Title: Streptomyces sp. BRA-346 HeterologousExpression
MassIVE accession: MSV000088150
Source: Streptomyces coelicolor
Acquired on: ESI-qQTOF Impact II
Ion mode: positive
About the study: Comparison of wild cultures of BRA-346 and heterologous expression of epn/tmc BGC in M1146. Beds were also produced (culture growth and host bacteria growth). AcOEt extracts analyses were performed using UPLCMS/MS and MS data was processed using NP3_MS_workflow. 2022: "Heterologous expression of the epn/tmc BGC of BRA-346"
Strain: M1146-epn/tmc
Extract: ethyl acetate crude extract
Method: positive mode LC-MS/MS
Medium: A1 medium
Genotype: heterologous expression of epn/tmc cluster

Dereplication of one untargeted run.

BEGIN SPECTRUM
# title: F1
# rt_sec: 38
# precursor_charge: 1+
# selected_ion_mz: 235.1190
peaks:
56.0501;28 (C3H6N+ (loss of C8H9N3O2))
70.0656;68 (C4H8N+ pyrrolinium (proline/pyrrolidine immonium))
81.0450;91 (C4H5N2+ (*Cc1cnc[nH]1))
82.0524;135
83.0609;121 (C4H7N2+ (*Cc1cnc[nH]1))
93.0452;99 (C5H5N2+ (loss of C6H10N2O2))
110.0710;564 (C5H8N3+ histidine immonium)
111.0754;32
138.0659;32 (C6H8N3O+ (loss of C5H7NO))
162.1021;48 (C9H12N3+ (loss of C2H3NO2))
166.0627;46
192.1156;34
207.1270;36
235.1191;1000 (C11H15N4O2+ precursor)
END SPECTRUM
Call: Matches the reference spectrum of Cyclo(his-pro). Formula C11H14N4O2, ion [M+H]+, structure O=C1NC(Cc2cnc[nH]2)C(=O)N2CCCC12. Class: Carboxylic acids and derivatives.

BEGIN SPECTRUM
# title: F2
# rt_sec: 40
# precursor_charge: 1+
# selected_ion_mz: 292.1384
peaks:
82.0291;52 (C4H4NO+)
91.0536;30
96.0455;25
97.0282;53 (C5H5O2+ (loss of C7H17NO5))
117.0698;56 (C9H9+ (loss of C3H13NO7))
127.0394;26
130.0869;83 (C6H12NO2+ (loss of C6H10O5))
135.0809;140 (C9H11O+ (loss of C3H11NO6))
194.1175;29
208.0968;1000 (C11H14NO3+ (loss of CH8O4))
209.0997;79
238.1084;46 (C12H16NO4+ (loss of 3 H2O))
256.1176;575 (C12H18NO5+ (loss of 2 H2O))
257.1213;54
END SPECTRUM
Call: Composition C12H22NO7+; not identified further. Confidence 0.94.

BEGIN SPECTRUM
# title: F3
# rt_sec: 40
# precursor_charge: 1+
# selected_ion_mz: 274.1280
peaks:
91.0536;148 (C7H7+ (loss of C5H13NO6))
96.0459;70
97.0298;96 (C5H5O2+ (loss of C7H15NO4))
117.0701;68 (C9H9+ (loss of C3H11NO6))
130.0871;59 (C6H12NO2+ (loss of C6H8O4))
135.0795;512 (C9H11O+ (loss of C3H9NO5))
136.0829;62
151.9577;99
154.0514;77
172.0599;59 (C7H10NO4+ (loss of C5H10O2))
208.0971;1000 (C11H14NO3+ (loss of CH6O3))
213.9616;100
256.1182;229 (C12H18NO5+ (loss of H2O))
257.1231;68
END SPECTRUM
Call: Ion formula probably C12H20NO6+. Another ion of the same compound would help confirm this. Confidence 0.89.

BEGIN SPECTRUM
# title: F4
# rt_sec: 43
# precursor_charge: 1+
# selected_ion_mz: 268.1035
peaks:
99.0435;23 (C5H7O2+ (loss of C5H7N5O2))
110.0348;64 (C4H4N3O+ (loss of C6H10N2O3))
117.0542;40 (C5H9O3+ (*C1CC(O)C(CO)O1))
128.0462;34 (C4H6N3O2+ (loss of C6H8N2O2))
135.0305;138 (C5H3N4O+ (loss of C5H11NO3))
136.0616;129
152.0566;1000 (C5H6N5O+ protonated guanine)
153.0413;154 (C5H5N4O2+ (loss of C5H9NO2))
END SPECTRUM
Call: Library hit: 2'-Deoxyguanosine; C10H13N5O4; [M+H]+; Nc1nc2c(ncn2C2CC(O)C(CO)O2)c(=O)[nH]1.

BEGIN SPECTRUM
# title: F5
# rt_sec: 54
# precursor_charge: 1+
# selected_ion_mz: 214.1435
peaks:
83.0498;61 (C5H7O+ (loss of C6H13NO2))
84.0811;26 (C5H10N+ (loss of C6H10O3))
86.0598;104 (C4H8NO+ (loss of C7H12O2))
90.0545;198 (C3H8NO2+ (loss of C8H12O))
95.0486;23 (C6H7O+ (loss of C5H13NO2))
110.0609;38 (C6H8NO+ (loss of C5H12O2))
113.0591;39 (C6H9O2+ (loss of C5H11NO))
125.0120;22
140.0705;41 (C7H10NO2+ (loss of C4H10O))
158.0797;28 (C7H12NO3+ (loss of C4H8))
166.1236;23 (C10H16NO+ (loss of CH4O2))
178.1237;61 (C11H16NO+ (loss of 2 H2O))
196.1332;55 (C11H18NO2+ (loss of H2O))
214.1434;1000 (C11H20NO3+ precursor)
END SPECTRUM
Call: Composition C11H20NO3+; not identified further. Confidence 0.99.

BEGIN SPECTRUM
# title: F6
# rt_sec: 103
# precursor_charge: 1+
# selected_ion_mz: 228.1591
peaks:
55.0560;30
72.0816;29 (C4H10N+ (loss of C8H12O3))
83.0493;101 (C5H7O+ (loss of C7H15NO2))
90.0553;211 (C3H8NO2+ (loss of C9H14O))
91.0583;34
93.0697;30 (C7H9+ (loss of C5H13NO3))
100.0762;165 (C5H10NO+ (loss of C7H12O2))
113.0609;65 (C6H9O2+ (loss of C6H13NO))
124.0774;38
154.0885;53
179.1299;37
192.1416;33
210.1475;53 (C12H20NO2+ (loss of H2O))
228.1597;1000 (C12H22NO3+ precursor)
END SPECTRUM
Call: Composition C12H22NO3+; not identified further. Confidence 1.00.

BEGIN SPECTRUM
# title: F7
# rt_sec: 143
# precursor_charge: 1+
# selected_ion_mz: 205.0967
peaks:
91.0543;166 (C7H7+ (loss of C4H6N2O2))
115.0547;324 (C9H7+ (loss of C2H6N2O2))
117.0572;175
118.0654;224 (C8H8N+ (*c1c[nH]c2ccccc12))
130.0654;121 (C9H8N+ indolylmethyl (quinolinium))
132.0806;79 (C9H10N+ (*Cc1c[nH]c2ccccc12))
142.0652;58 (C10H8N+ (loss of CH5NO2))
143.0731;109
144.0810;171 (C10H10N+ (loss of CH3NO2))
146.0601;1000 (C9H8NO+ (loss of C2H5NO))
147.0636;94
159.0917;105 (C10H11N2+ tryptophan immonium)
188.0702;397 (C11H10NO2+ (loss of NH3))
196.9563;93
END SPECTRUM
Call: Tryptophan, C11H12N2O2, [M+H]+, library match (level 2). SMILES NC(Cc1c[nH]c2ccccc12)C(=O)O. Class: Indoles and derivatives.

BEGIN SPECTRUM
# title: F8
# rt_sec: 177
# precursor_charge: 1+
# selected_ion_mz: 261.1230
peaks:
70.0658;268 (C4H8N+ pyrrolinium (proline/pyrrolidine immonium))
91.0542;63 (C7H7+ benzyl/tropylium)
98.0614;52 (C5H8NO+ (loss of C9H9NO2))
105.0451;37 (C6H5N2+ (loss of C8H12O3))
107.0498;1000 (C7H7O+ hydroxybenzyl)
108.0527;74
113.0718;39 (C5H9N2O+ (loss of C9H8O2))
114.0550;31 (C5H8NO2+ (loss of C9H9NO))
117.0554;38
136.0762;682 (C8H10NO+ tyrosine immonium)
154.0738;111
155.0822;251 (C7H11N2O2+ (*C1N=C(O)C2CCCN2C1=O))
233.1302;49 (C13H17N2O2+ (loss of CO))
261.1237;524 (C14H17N2O3+ precursor)
END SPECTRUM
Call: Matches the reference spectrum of cyclo(tyrosyl-prolyl). Formula C14H16N2O3, ion [M+H]+, structure O=C1C(Cc2ccc(O)cc2)N=C(O)C2CCCN12. (Organic acids and derivatives / Carboxylic acids and derivatives)
